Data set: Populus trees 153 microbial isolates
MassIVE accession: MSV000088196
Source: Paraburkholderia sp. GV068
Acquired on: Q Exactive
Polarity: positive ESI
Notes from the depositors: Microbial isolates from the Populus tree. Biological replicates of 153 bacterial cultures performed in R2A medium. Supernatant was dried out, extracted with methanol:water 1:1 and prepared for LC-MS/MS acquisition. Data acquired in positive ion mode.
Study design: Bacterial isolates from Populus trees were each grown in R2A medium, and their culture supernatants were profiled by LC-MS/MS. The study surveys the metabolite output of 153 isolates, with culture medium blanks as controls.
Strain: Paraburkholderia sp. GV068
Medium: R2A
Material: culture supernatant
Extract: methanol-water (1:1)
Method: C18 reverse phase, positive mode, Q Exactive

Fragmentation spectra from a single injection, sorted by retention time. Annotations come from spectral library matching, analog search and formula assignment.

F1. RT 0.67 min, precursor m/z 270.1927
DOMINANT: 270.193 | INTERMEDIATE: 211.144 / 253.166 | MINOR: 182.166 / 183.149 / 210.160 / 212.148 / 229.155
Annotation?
Likely formula C12H23N5O2 ([M+H]+, ion C12H24N5O2+). Class: Carboxylic acids and derivatives. Estimated probability 0.99.
Structure candidates for C12H23N5O2 [M+H]+, most likely first: cyclo(L-Leu-Arg), CC(C)CC1NC(=O)C(CCCNC(=N)N)NC1=O, p=0.42; CCC(C)C1NC(=O)C(CCCNC(=N)N)NC1=O (in silico), p=0.04; something else, p=0.54
Fragment ions: 270.193 C12H24N5O2+ precursor; 253.166 C12H21N4O2+ (loss of NH3); 211.144 C11H19N2O2+ (loss of CH5N3); 183.149 C10H19N2O+ (loss of C2H5N3O)

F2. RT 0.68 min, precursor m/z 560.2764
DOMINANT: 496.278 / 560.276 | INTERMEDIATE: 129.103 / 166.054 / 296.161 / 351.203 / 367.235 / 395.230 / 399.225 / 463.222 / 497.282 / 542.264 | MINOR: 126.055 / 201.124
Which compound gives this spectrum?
Likely formula C24H41N5O8S ([M+H]+, ion C24H42N5O8S+). Class: Polypeptides. Estimated probability 0.98.
Structure candidates for C24H41N5O8S [M+H]+, most likely first: CC(C)C(NC(=O)C(NC(=O)C1CCCN1C(=O)C1CCCN1)C(C)O)C(=O)NC(CCS(C)=O)C(=O)O (in silico), p=0.15; something else, p=0.85
Fragment ions: 560.276 C24H42N5O8S+ precursor; 542.264 C24H40N5O7S+ (loss of H2O); 496.278 C23H38N5O7+ (loss of CH4OS); 463.222 C19H35N4O7S+ (loss of C5H7NO); 399.225 C18H31N4O6+; 395.230 C19H31N4O5+; 367.235 C18H31N4O4+; 296.161 C14H22N3O4+; 201.124 C9H17N2O3+; 166.054 C5H12NO3S+; 126.055 C6H8NO2+

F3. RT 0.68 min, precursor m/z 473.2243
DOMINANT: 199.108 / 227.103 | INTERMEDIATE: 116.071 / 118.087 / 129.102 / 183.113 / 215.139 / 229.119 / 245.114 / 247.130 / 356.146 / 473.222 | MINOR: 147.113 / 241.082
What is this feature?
Likely formula C20H32N4O9 ([M+H]+, ion C20H33N4O9+). Estimated probability 0.96.
Fragment ions: 473.222 C20H33N4O9+ precursor; 356.146 C15H22N3O7+; 247.130 C10H19N2O5+; 245.114 C10H17N2O5+; 241.082 C10H13N2O5+; 229.119 C10H17N2O4+; 227.103 C10H15N2O4+; 215.139 C10H19N2O3+; 199.108 C9H15N2O3+; 183.113 C9H15N2O2+; 147.113 C6H15N2O2+; 118.087 C5H12NO2+; 116.071 C5H10NO2+

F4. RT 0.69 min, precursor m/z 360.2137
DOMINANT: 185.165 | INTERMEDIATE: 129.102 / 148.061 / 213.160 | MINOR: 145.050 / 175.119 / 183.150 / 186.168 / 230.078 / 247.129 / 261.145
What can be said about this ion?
Likely formula C16H29N3O6 ([M+H]+, ion C16H30N3O6+). Class: Polypeptides. Estimated probability 0.97.
Structure candidates for C16H29N3O6 [M+H]+, most likely first: Leu-Val-Glu, CC(C)CC(N)C(=O)NC(C(=O)NC(CCC(=O)O)C(=O)O)C(C)C, p=0.07; Ile-Val-Glu, CCC(C)C(N)C(=O)NC(C(=O)NC(CCC(=O)O)C(=O)O)C(C)C, p=0.05; something else, p=0.88
Fragment ions: 261.145 C11H21N2O5+ (loss of C5H9NO); 247.129 C10H19N2O5+; 230.078 C8H12N3O5+; 213.160 C11H21N2O2+; 185.165 C10H21N2O+; 148.061 C5H10NO4+; 145.050 C6H9O4+

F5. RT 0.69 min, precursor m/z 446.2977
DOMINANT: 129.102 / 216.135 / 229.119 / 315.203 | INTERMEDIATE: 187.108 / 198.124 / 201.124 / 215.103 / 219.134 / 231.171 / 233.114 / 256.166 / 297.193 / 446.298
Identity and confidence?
Likely formula C20H39N5O6 ([M+H]+, ion C20H40N5O6+). Estimated probability 0.98.
Fragment ions: 446.298 C20H40N5O6+ precursor; 315.203 C14H27N4O4+; 297.193 C14H25N4O3+; 256.166 C12H22N3O3+; 233.114 C9H17N2O5+; 231.171 C11H23N2O3+; 229.119 C10H17N2O4+; 219.134 C9H19N2O4+; 216.135 C9H18N3O3+; 215.103 C9H15N2O4+; 201.124 C9H17N2O3+; 198.124 C9H16N3O2+; 187.108 C8H15N2O3+

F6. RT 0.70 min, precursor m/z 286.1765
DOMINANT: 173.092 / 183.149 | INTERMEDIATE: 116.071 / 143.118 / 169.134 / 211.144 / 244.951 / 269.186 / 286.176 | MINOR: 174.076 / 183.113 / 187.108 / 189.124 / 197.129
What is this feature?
Likely formula C13H23N3O4 ([M+H]+, ion C13H24N3O4+). Estimated probability 0.99.
Fragment ions: 286.176 C13H24N3O4+ precursor; 211.144 C11H19N2O2+ (loss of C2H5NO2); 197.129 C10H17N2O2+ (loss of C3H7NO2); 189.124 C8H17N2O3+ (loss of C5H7NO); 187.108 C8H15N2O3+ (loss of C5H9NO); 183.149 C10H19N2O+; 183.113 C9H15N2O2+; 174.076 C7H12NO4+; 173.092 C7H13N2O3+; 169.134 C9H17N2O+; 143.118 C7H15N2O+; 116.071 C5H10NO2+

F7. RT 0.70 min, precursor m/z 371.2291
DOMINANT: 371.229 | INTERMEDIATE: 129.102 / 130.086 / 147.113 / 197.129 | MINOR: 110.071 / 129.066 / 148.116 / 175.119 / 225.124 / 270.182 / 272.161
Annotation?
Likely formula C17H30N4O5 ([M+H]+, ion C17H31N4O5+). Class: Polypeptides. Estimated probability 0.97.
Structure candidates for C17H30N4O5 [M+H]+, most likely first: Pyroglutamylisoleucyllysine, CCC(C)C(NC(=O)C1CCC(=O)N1)C(=O)NC(CCCCN)C(=O)O, p=0.24; PyroGlu-Leu-Lys, CC(C)CC(NC(=O)C1CCC(=O)N1)C(=O)NC(CCCCN)C(=O)O, p=0.18; something else, p=0.58
Fragment ions: 371.229 C17H31N4O5+ precursor; 270.182 C13H24N3O3+; 225.124 C11H17N2O3+; 197.129 C10H17N2O2+; 147.113 C6H15N2O2+; 130.086 C6H12NO2+

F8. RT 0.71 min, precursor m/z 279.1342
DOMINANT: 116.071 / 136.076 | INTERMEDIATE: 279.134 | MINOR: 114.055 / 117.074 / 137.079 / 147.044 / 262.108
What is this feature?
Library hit: tyrosyl-proline; C14H18N2O4; [M+H]+; NC(Cc1ccc(O)cc1)C(=O)N1CCCC1C(=O)O. Isomers are not excluded.
Fragment ions: 279.134 C14H19N2O4+ precursor; 262.108 C14H16NO4+ (loss of NH3); 147.044 C9H7O2+; 136.076 C8H10NO+ tyrosine immonium; 116.071 C5H10NO2+ from *N1CCCC1C(=O)O; 114.055 C5H8NO2+ from *N1CCCC1C(=O)O

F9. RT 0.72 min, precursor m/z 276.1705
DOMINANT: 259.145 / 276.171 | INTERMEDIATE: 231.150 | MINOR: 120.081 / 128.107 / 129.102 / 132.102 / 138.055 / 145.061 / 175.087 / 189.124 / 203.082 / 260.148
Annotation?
Likely formula C15H21N3O2 ([M+H]+, ion C15H22N3O2+). Class: Carboxylic acids and derivatives. Estimated probability 0.70.
Structure candidates for C15H21N3O2 [M+H]+, most likely first: 3-(4-aminobutyl)-6-benzylpiperazine-2,5-dione, NCCCCC1NC(=O)C(Cc2ccccc2)NC1=O, p=0.39; something else, p=0.61
Fragment ions: 276.171 C15H22N3O2+ precursor; 259.145 C15H19N2O2+ (loss of NH3); 231.150 C14H19N2O+ (loss of CH3NO); 203.082 C11H11N2O2+ (loss of C4H11N); 175.087 C10H11N2O+; 132.102 C6H14NO2+; 128.107 C7H14NO+; 120.081 C8H10N+

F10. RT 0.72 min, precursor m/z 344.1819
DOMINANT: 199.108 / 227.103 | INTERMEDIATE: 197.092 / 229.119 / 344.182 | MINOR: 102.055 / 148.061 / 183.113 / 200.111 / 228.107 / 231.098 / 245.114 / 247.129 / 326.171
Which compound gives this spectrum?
Likely formula C15H25N3O6 ([M+H]+, ion C15H26N3O6+). Class: Carboxylic acids and derivatives. Estimated probability 1.00.
Structure candidates for C15H25N3O6 [M+H]+, most likely first: Pro-Glu-Val, CC(C)C(NC(=O)C(CCC(=O)O)NC(=O)C1CCCN1)C(=O)O, p=0.43; something else, p=0.57
Fragment ions: 344.182 C15H26N3O6+ precursor; 326.171 C15H24N3O5+ (loss of H2O); 247.129 C10H19N2O5+ (loss of C5H7NO); 245.114 C10H17N2O5+ (loss of C5H9NO); 231.098 C9H15N2O5+; 229.119 C10H17N2O4+; 227.103 C10H15N2O4+; 199.108 C9H15N2O3+; 197.092 C9H13N2O3+; 183.113 C9H15N2O2+; 148.061 C5H10NO4+; 102.055 C4H8NO2+

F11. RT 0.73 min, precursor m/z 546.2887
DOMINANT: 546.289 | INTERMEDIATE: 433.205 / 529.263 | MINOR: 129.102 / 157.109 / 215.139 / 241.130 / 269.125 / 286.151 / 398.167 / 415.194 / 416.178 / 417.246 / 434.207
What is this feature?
Likely formula C22H39N7O9 ([M+H]+, ion C22H40N7O9+). Class: Polypeptides. Estimated probability 0.95.
Fragment ions: 546.289 C22H40N7O9+ precursor; 529.263 C22H37N6O9+ (loss of NH3); 433.205 C16H29N6O8+; 417.246 C17H33N6O6+; 416.178 C16H26N5O8+; 415.194 C16H27N6O7+; 398.167 C16H24N5O7+; 286.151 C11H20N5O4+; 269.125 C11H17N4O4+; 241.130 C10H17N4O3+; 215.139 C10H19N2O3+; 157.109 C6H13N4O+

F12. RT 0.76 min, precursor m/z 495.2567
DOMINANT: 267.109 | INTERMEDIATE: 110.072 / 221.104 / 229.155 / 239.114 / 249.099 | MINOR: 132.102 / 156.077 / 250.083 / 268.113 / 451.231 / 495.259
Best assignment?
Likely formula C22H34N6O7 ([M+H]+, ion C22H35N6O7+). Class: Polypeptides. Estimated probability 0.99.
Fragment ions: 495.259 C22H35N6O7+ precursor; 451.231 C20H31N6O6+ (loss of C2H4O); 267.109 C11H15N4O4+; 249.099 C11H13N4O3+; 239.114 C10H15N4O3+; 229.155 C11H21N2O3+; 221.104 C10H13N4O2+; 132.102 C6H14NO2+; 110.072 C5H8N3+

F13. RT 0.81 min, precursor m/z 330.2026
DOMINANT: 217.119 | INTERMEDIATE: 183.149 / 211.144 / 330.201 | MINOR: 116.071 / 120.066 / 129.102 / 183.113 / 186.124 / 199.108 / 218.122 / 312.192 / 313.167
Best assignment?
Likely formula C15H27N3O5 ([M+H]+, ion C15H28N3O5+). Estimated probability 0.99.
Structure candidates for C15H27N3O5 [M+H]+, most likely first: Ile-Pro-Thr, CCC(C)C(N)C(=O)N1CCCC1C(=O)NC(C(=O)O)C(C)O, p=0.24; Leu-Pro-Thr, CC(C)CC(N)C(=O)N1CCCC1C(=O)NC(C(=O)O)C(C)O, p=0.08; something else, p=0.68
Fragment ions: 330.201 C15H28N3O5+ precursor; 217.119 C9H17N2O4+; 211.144 C11H19N2O2+; 199.108 C9H15N2O3+; 186.124 C8H16N3O2+; 183.149 C10H19N2O+; 183.113 C9H15N2O2+; 120.066 C4H10NO3+; 116.071 C5H10NO2+

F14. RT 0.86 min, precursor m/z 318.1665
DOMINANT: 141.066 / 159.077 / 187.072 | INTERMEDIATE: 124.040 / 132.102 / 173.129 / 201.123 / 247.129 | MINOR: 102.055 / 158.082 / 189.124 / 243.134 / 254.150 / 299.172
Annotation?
Likely formula C13H23N3O6 ([M+H]+, ion C13H24N3O6+). Estimated probability 1.00.
Fragment ions: 254.150 C12H20N3O3+ (loss of CH2O2 + H2O); 247.129 C10H19N2O5+ (loss of C3H5NO); 243.134 C11H19N2O4+ (loss of C2H5NO2); 201.123 C9H17N2O3+; 189.124 C8H17N2O3+; 187.072 C7H11N2O4+; 173.129 C8H17N2O2+; 159.077 C6H11N2O3+; 158.082 C7H12NO3+; 141.066 C6H9N2O2+; 132.102 C6H14NO2+; 124.040 C6H6NO2+; 102.055 C4H8NO2+

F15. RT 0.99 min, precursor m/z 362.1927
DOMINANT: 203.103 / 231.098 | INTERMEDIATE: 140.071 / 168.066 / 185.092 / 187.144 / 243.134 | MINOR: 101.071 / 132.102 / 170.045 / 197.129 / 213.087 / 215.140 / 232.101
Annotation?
Likely formula C15H27N3O7 ([M+H]+, ion C15H28N3O7+). Estimated probability 1.00.
Fragment ions: 243.134 C11H19N2O4+; 231.098 C9H15N2O5+; 215.140 C10H19N2O3+; 213.087 C9H13N2O4+; 203.103 C8H15N2O4+; 197.129 C10H17N2O2+; 187.144 C9H19N2O2+; 185.092 C8H13N2O3+; 170.045 C7H8NO4+; 168.066 C8H10NO3+; 140.071 C7H10NO2+; 132.102 C6H14NO2+; 101.071 C4H9N2O+

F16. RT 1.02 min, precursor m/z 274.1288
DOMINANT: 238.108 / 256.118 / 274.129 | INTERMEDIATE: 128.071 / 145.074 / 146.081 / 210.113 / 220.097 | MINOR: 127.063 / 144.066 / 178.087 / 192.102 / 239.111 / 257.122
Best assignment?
Likely formula C12H19NO6 ([M+H]+, ion C12H20NO6+). Estimated probability 0.88.
Fragment ions: 274.129 C12H20NO6+ precursor; 256.118 C12H18NO5+ (loss of H2O); 238.108 C12H16NO4+ (loss of 2 H2O); 220.097 C12H14NO3+ (loss of 3 H2O); 210.113 C11H16NO3+ (loss of CH2O2 + H2O); 192.102 C11H14NO2+ (loss of CH6O4); 178.087 C10H12NO2+ (loss of C2H8O4); 146.081 C6H12NO3+; 144.066 C6H10NO3+; 128.071 C6H10NO2+

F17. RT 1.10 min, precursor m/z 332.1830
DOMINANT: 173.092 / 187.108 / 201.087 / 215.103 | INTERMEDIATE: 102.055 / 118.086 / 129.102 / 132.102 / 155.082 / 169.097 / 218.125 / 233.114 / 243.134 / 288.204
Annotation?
Likely formula C14H25N3O6 ([M+H]+, ion C14H26N3O6+). Estimated probability 0.96.
Fragment ions: 243.134 C11H19N2O4+ (loss of C3H7NO2); 233.114 C9H17N2O5+ (loss of C5H9NO); 215.103 C9H15N2O4+; 201.087 C8H13N2O4+; 187.108 C8H15N2O3+; 173.092 C7H13N2O3+; 169.097 C8H13N2O2+; 155.082 C7H11N2O2+; 132.102 C6H14NO2+; 118.086 C5H12NO2+; 102.055 C4H8NO2+

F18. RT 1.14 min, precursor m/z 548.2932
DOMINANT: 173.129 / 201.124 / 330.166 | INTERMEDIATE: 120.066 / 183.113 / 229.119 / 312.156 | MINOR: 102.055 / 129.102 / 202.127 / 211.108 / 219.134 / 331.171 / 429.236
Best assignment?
Likely formula C23H41N5O10 ([M+H]+, ion C23H42N5O10+). Estimated probability 1.00.
Structure candidates for C23H41N5O10 [M+H]+, most likely first: CC(C)C(NC(=O)C(CCC(=O)O)NC(=O)C(NC(=O)C(N)C(C)O)C(C)C)C(=O)NC(C(=O)O)C(C)O (in silico), p=0.11; something else, p=0.89
Fragment ions: 330.166 C14H24N3O6+; 312.156 C14H22N3O5+; 229.119 C10H17N2O4+; 219.134 C9H19N2O4+; 211.108 C10H15N2O3+; 201.124 C9H17N2O3+; 183.113 C9H15N2O2+; 173.129 C8H17N2O2+; 120.066 C4H10NO3+; 102.055 C4H8NO2+

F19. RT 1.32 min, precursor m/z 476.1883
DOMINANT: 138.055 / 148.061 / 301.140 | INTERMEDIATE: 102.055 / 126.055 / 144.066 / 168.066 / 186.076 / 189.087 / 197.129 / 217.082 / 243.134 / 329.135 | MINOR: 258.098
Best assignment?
Formula C19H29N3O11, ion [M+H]+. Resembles (anNAM)-Ae (CC(=O)NC1C2OCC(O2)C(O)C1OC(C)C(=O)NC(C)C(=O)NC(CCC(=O)O)C(=O)O) but not peak for peak; possibly an isomer.
Fragment ions: 329.135 C14H21N2O7+; 301.140 C13H21N2O6+; 258.098 C11H16NO6+; 186.076 C8H12NO4+; 168.066 C8H10NO3+; 148.061 C5H10NO4+; 144.066 C6H10NO3+; 138.055 C7H8NO2+; 126.055 C6H8NO2+; 102.055 C4H8NO2+

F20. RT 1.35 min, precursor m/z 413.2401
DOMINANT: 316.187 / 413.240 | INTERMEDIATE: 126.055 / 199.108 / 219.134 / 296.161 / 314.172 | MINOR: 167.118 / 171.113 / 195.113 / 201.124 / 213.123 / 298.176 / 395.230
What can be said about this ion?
Likely formula C19H32N4O6 ([M+H]+, ion C19H33N4O6+). Estimated probability 1.00.
Structure candidates for C19H32N4O6 [M+H]+, most likely first: CC(C)C(NC(=O)C(NC(=O)C1CCCN1C(=O)C1CCCN1)C(C)O)C(=O)O (in silico), p=0.20; something else, p=0.80
Fragment ions: 413.240 C19H33N4O6+ precursor; 395.230 C19H31N4O5+ (loss of H2O); 316.187 C14H26N3O5+ (loss of C5H7NO); 314.172 C14H24N3O5+ (loss of C5H9NO); 298.176 C14H24N3O4+; 296.161 C14H22N3O4+; 219.134 C9H19N2O4+; 213.123 C10H17N2O3+; 201.124 C9H17N2O3+; 199.108 C9H15N2O3+; 195.113 C10H15N2O2+; 171.113 C8H15N2O2+; 167.118 C9H15N2O+; 126.055 C6H8NO2+

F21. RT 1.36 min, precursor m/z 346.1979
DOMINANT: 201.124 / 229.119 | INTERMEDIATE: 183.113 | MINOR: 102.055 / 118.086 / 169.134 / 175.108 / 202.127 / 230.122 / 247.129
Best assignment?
Likely formula C15H27N3O6 ([M+H]+, ion C15H28N3O6+). Class: Polypeptides. Estimated probability 0.99.
Structure candidates for C15H27N3O6 [M+H]+, most likely first: Glu-Val-Val, CC(C)C(NC(=O)C(NC(=O)C(N)CCC(=O)O)C(C)C)C(=O)O, p=0.45; Val-Glu-Val, CC(C)C(N)C(=O)NC(CCC(=O)O)C(=O)NC(C(=O)O)C(C)C, p=0.04; Leu-Asp-Val, CC(C)CC(N)C(=O)NC(CC(=O)O)C(=O)NC(C(=O)O)C(C)C, p=0.03; something else, p=0.48
Fragment ions: 247.129 C10H19N2O5+ (loss of C5H9NO); 229.119 C10H17N2O4+; 201.124 C9H17N2O3+; 183.113 C9H15N2O2+; 118.086 C5H12NO2+; 102.055 C4H8NO2+

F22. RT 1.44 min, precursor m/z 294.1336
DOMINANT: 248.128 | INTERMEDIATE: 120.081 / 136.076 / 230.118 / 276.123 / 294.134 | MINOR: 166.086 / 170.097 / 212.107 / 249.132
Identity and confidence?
Likely formula C15H19NO5 ([M+H]+, ion C15H20NO5+). Estimated probability 0.95.
Fragment ions: 294.134 C15H20NO5+ precursor; 276.123 C15H18NO4+ (loss of H2O); 248.128 C14H18NO3+ (loss of CH2O2); 230.118 C14H16NO2+ (loss of CH2O2 + H2O); 212.107 C14H14NO+ (loss of CH6O4); 170.097 C12H12N+; 166.086 C9H12NO2+; 136.076 C8H10NO+; 120.081 C8H10N+

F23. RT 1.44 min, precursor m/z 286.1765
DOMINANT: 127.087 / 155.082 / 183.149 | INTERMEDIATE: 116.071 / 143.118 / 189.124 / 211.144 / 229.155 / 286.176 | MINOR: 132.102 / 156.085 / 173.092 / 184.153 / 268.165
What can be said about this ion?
Likely formula C13H23N3O4 ([M+H]+, ion C13H24N3O4+). Class: Polypeptides. Estimated probability 0.93.
Structure candidates for C13H23N3O4 [M+H]+, most likely first: Gly-Pro-Ile, CCC(C)C(NC(=O)C1CCCN1C(=O)CN)C(=O)O, p=0.20; Gly-Pro-Leu, CC(C)CC(NC(=O)C1CCCN1C(=O)CN)C(=O)O, p=0.17; something else, p=0.63
Fragment ions: 286.176 C13H24N3O4+ precursor; 229.155 C11H21N2O3+ (loss of C2H3NO); 211.144 C11H19N2O2+ (loss of C2H5NO2); 189.124 C8H17N2O3+ (loss of C5H7NO); 183.149 C10H19N2O+; 155.082 C7H11N2O2+; 143.118 C7H15N2O+; 127.087 C6H11N2O+; 116.071 C5H10NO2+

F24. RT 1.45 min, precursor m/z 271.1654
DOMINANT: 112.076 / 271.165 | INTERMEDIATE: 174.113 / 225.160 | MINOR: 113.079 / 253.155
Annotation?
Likely formula C13H22N2O4 ([M+H]+, ion C13H23N2O4+). Class: Carboxylic acids and derivatives. Estimated probability 0.98.
Fragment ions: 271.165 C13H23N2O4+ precursor; 253.155 C13H21N2O3+ (loss of H2O); 225.160 C12H21N2O2+ (loss of CH2O2); 174.113 C8H16NO3+ (loss of C5H7NO); 112.076 C6H10NO+

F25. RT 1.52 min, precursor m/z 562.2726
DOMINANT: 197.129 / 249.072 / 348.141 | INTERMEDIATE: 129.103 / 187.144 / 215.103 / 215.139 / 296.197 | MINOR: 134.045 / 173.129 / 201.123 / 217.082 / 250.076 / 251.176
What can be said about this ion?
Likely formula C23H39N5O11 ([M+H]+, ion C23H40N5O11+). Estimated probability 0.97.
Fragment ions: 348.141 C13H22N3O8+; 296.197 C15H26N3O3+; 251.176 C14H23N2O2+; 249.072 C8H13N2O7+; 217.082 C8H13N2O5+; 215.139 C10H19N2O3+; 215.103 C9H15N2O4+; 201.123 C9H17N2O3+; 197.129 C10H17N2O2+; 187.144 C9H19N2O2+; 173.129 C8H17N2O2+; 134.045 C4H8NO4+

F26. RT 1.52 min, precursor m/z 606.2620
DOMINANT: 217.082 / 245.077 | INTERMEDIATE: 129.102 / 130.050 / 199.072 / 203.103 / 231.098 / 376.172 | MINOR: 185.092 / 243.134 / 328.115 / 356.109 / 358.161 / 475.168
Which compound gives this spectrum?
Likely formula C24H39N5O13 ([M+H]+, ion C24H40N5O13+). Estimated probability 0.96.
Fragment ions: 475.168 C18H27N4O11+; 376.172 C15H26N3O8+; 358.161 C15H24N3O7+; 356.109 C14H18N3O8+; 328.115 C13H18N3O7+; 245.077 C9H13N2O6+; 243.134 C11H19N2O4+; 231.098 C9H15N2O5+; 217.082 C8H13N2O5+; 203.103 C8H15N2O4+; 199.072 C8H11N2O4+; 185.092 C8H13N2O3+; 130.050 C5H8NO3+

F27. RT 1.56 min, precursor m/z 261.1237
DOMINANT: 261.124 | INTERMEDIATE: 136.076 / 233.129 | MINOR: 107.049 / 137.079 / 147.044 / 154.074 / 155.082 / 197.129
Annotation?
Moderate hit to cyclo(tyrosyl-prolyl), O=C1C(Cc2ccc(O)cc2)N=C(O)C2CCCN12; C14H16N2O3 as [M+H]+. The formula is firmer than the structure.
Fragment ions: 261.124 C14H17N2O3+ precursor; 233.129 C13H17N2O2+ (loss of CO); 155.082 C7H11N2O2+; 147.044 C9H7O2+; 136.076 C8H10NO+; 107.049 C7H7O+

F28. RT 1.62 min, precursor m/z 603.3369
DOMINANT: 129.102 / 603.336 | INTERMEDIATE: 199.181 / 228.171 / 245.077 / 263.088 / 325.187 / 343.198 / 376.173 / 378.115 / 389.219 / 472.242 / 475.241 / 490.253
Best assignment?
Likely formula C26H46N6O10 ([M+H]+, ion C26H47N6O10+). Estimated probability 0.90.
Fragment ions: 603.336 C26H47N6O10+ precursor; 475.241 C20H35N4O9+; 472.242 C20H34N5O8+; 389.219 C22H31NO5+•; 378.115 C13H20N3O10+; 376.173 C17H28O9+•; 343.198 C15H27N4O5+; 263.088 C9H15N2O7+; 245.077 C9H13N2O6+; 228.171 C11H22N3O2+; 199.181 C11H23N2O+

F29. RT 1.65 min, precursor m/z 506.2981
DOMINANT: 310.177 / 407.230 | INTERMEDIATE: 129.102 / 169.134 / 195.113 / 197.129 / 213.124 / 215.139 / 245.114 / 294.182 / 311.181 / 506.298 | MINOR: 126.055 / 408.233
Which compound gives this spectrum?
Likely formula C25H39N5O6 ([M+H]+, ion C25H40N5O6+). Class: Polypeptides. Estimated probability 0.98.
Structure candidates for C25H39N5O6 [M+H]+, most likely first: CC(C)C(N)C(=O)N1CCCC1C(=O)N1CCCC1C(=O)N1CCCC1C(=O)N1CCCC1C(=O)O (in silico), p=0.20; something else, p=0.80
Fragment ions: 506.298 C25H40N5O6+ precursor; 407.230 C20H31N4O5+ (loss of C5H9NO); 310.177 C15H24N3O4+; 294.182 C15H24N3O3+; 245.114 C10H17N2O5+; 215.139 C10H19N2O3+; 213.124 C10H17N2O3+; 197.129 C10H17N2O2+; 195.113 C10H15N2O2+; 169.134 C9H17N2O+; 126.055 C6H8NO2+

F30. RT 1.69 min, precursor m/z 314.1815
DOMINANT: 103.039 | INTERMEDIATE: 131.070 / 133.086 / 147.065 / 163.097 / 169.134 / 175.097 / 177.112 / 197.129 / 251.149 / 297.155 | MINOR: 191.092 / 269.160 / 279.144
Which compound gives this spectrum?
Likely formula C12H24O8 ([M+NH4]+, ion C12H28NO8+). Estimated probability 0.97.
Fragment ions: 297.155 C12H25O8+ (loss of NH3); 279.144 C12H23O7+ (loss of H2O + NH3); 269.160 C11H25O7+ (loss of CH3NO); 251.149 C11H23O6+ (loss of CH5NO2); 177.112 C8H17O4+; 163.097 C7H15O4+; 147.065 C6H11O4+; 133.086 C6H13O3+; 131.070 C6H11O3+; 103.039 C4H7O3+
